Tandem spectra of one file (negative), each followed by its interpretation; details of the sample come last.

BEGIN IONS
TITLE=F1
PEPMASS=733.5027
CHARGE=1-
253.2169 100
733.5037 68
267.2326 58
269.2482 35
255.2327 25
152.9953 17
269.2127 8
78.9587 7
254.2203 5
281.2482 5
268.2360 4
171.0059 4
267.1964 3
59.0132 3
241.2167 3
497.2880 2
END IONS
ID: Level 3: PG 33:1 | C39H75O10P | [M-H]-. tR 61 s. Energy setting: 35.
Peaks:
  78.9587 = O3P-
  152.9953 = C3H6O5P-
  253.2169 = C16H29O2-
  255.2327 = C16H31O2-
  267.2326 = C17H31O2-
  269.2482 = C17H33O2-
  281.2482 = C18H33O2-
  733.5037 = precursor

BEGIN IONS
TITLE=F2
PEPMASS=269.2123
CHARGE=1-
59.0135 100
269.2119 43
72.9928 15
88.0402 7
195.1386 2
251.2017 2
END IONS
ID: Ion formula C16H29O3-; adduct and structure open. tR 68 s. Energy setting: 35.
Peaks:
  59.0135 = C2H3O2-
  72.9928 = C2HO3- (loss of C14H28)
  269.2119 = precursor

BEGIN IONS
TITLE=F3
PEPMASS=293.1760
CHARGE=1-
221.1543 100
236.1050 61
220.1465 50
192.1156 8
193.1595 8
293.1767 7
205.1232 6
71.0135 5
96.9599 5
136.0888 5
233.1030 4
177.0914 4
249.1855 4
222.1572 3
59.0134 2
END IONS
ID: Not annotated. tR 69 s. Energy setting: 35.

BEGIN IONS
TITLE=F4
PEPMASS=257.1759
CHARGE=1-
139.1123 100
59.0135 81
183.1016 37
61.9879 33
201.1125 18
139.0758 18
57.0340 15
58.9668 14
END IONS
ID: Ion formula C14H25O4-; adduct and structure open. tR 72 s. Energy setting: 35.
Peaks:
  57.0340 = C3H5O-
  59.0135 = C2H3O2- (loss of C12H22O2)
  139.0758 = C8H11O2- (loss of C6H14O2)
  139.1123 = C9H15O- (loss of C5H10O3)
  183.1016 = C10H15O3- (loss of C4H10O)
  201.1125 = C10H17O4- (loss of C4H8)

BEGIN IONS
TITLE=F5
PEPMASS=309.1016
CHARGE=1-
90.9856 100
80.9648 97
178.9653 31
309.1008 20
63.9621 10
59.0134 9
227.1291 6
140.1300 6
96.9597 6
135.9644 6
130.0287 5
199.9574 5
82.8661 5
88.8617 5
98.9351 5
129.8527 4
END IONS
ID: Likely formula C12H22O7S ([M-H]-, ion C12H21O7S-). Likely class: Fatty Acyls. tR 82 s. Energy setting: 35.
Candidates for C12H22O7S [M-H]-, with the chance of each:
  4-(2-ethylhexoxy)-4-oxo-2-sulfobutanoic acid, CCCCC(CC)COC(=O)CC(C(=O)O)S(=O)(=O)O: 16%
  4-(2-ethylhexoxy)-4-oxo-3-sulfobutanoic acid, CCCCC(CC)COC(=O)C(CC(=O)O)S(=O)(=O)O: 12%
  4-octoxy-4-oxo-3-sulfobutanoic acid, CCCCCCCCOC(=O)C(CC(=O)O)S(=O)(=O)O: 8%
  4-octan-2-yloxy-4-oxo-3-sulfobutanoic acid, CCCCCCC(C)OC(=O)C(CC(=O)O)S(=O)(=O)O: 5%
  not listed: 59%
Peaks:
  59.0134 = C2H3O2-
  80.9648 = HO3S-
  90.9856 = C2H3O2S-
  96.9597 = HO4S-
  178.9653 = C4H3O6S- (loss of C8H18O)
  227.1291 = C12H19O4- (loss of H2O3S)
  309.1008 = precursor

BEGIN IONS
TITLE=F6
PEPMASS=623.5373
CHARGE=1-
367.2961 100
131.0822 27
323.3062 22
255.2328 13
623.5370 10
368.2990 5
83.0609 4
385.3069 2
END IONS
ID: Ion formula C37H71N2O5-; adduct and structure open. Likely class: Carboxylic acids and derivatives. tR 102 s. Energy setting: 35.
Peaks:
  83.0609 = C4H7N2-
  131.0822 = C5H11N2O2-
  255.2328 = C16H31O2-
  323.3062 = C20H39N2O-
  367.2961 = C21H39N2O3-
  623.5370 = precursor

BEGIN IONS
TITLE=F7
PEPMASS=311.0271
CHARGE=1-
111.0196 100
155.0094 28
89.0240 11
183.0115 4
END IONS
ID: Ion formula C10H7N4O8-; adduct and structure open. tR 144 s. Energy setting: 35.
Peaks:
  111.0196 = C4H3N2O2-
  155.0094 = C5H3N2O4- (loss of C5H4N2O4)

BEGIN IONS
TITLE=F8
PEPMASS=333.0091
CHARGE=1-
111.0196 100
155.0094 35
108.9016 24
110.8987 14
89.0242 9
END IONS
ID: Ion formula C10H6N4NaO8-; adduct and structure open. Another ion of the same compound would help confirm this. tR 144 s. Energy setting: 35.
Peaks:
  111.0196 = C4H3N2O2-
  155.0094 = C5H3N2O4- (loss of C5H3N2NaO4)

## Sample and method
Organism or sample type: Vibrio cholerae
MS platform: Thermo Fusion Orbitrap
Strain: N16961 background
Genotype: wild type
Method: hilic neg
Material: bacterial cells
This injection: sample source: Bacterial origin
Study: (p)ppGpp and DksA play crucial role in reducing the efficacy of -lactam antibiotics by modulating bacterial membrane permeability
